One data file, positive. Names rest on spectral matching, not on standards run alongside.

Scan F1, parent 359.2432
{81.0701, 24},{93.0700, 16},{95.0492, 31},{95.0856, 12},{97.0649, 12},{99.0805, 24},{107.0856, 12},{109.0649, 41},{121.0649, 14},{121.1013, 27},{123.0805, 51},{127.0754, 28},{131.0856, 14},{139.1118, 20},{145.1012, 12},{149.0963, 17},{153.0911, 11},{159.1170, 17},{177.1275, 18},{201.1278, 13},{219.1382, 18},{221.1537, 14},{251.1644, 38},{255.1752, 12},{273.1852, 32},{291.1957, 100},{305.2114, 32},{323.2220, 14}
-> Ion C19H35O6+, likely [M+H]+ of C19H34O6; structure open. Class: Fatty Acyls. RT = 7.7 min.
Assigned peaks: m/z 323.2220 C19H31O4+; m/z 305.2114 C19H29O3+; m/z 291.1957 C18H27O3+; m/z 273.1852 C18H25O2+; m/z 255.1752 C18H23O+; m/z 177.1275 C12H17O+; m/z 159.1170 C12H15+; m/z 153.0911 C9H13O2+; m/z 149.0963 C10H13O+; m/z 145.1012 C11H13+; m/z 139.1118 C9H15O+; m/z 131.0856 C10H11+; m/z 127.0754 C7H11O2+; m/z 123.0805 C8H11O+; m/z 121.1013 C9H13+; m/z 121.0649 C8H9O+; m/z 109.0649 C7H9O+; m/z 107.0856 C8H11+; m/z 99.0805 C6H11O+; m/z 97.0649 C6H9O+; m/z 95.0856 C7H11+; m/z 95.0492 C6H7O+; m/z 93.0700 C7H9+; m/z 81.0701 C6H9+

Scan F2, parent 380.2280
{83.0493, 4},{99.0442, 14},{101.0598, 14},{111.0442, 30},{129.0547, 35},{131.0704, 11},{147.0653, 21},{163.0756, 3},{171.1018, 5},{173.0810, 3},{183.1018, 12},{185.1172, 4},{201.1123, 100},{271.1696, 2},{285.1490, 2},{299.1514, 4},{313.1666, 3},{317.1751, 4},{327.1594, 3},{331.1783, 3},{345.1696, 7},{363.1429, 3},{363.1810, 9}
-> Ion C17H34NO8+, likely [M+NH4]+ of C17H30O8; structure open. RT = 7.7 min.
Assigned peaks: m/z 201.1123 C10H17O4+; m/z 183.1018 C10H15O3+; m/z 171.1018 C9H15O3+; m/z 147.0653 C6H11O4+; m/z 131.0704 C6H11O3+; m/z 111.0442 C6H7O2+; m/z 101.0598 C5H9O2+; m/z 99.0442 C5H7O2+

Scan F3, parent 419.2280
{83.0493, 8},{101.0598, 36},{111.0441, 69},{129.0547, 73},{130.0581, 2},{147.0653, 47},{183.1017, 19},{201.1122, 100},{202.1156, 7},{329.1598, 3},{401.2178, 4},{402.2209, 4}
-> Formula C20H34O9, ion [M+H]+. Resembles (AA-BD)2 linear (O=C(O)CCCCC(=O)OCCCCOC(=O)CCCCC(=O)OCCCCO) but not peak for peak; possibly an isomer. RT = 7.7 min.
Assigned peaks: m/z 401.2178 C20H33O8+; m/z 329.1598 C16H25O7+; m/z 201.1122 C10H17O4+; m/z 183.1017 C10H15O3+; m/z 147.0653 C6H11O4+; m/z 111.0441 C6H7O2+; m/z 101.0598 C5H9O2+; m/z 83.0493 C5H7O+

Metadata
Source given for the study: environmental samples
Instrument: Q Exactive
Study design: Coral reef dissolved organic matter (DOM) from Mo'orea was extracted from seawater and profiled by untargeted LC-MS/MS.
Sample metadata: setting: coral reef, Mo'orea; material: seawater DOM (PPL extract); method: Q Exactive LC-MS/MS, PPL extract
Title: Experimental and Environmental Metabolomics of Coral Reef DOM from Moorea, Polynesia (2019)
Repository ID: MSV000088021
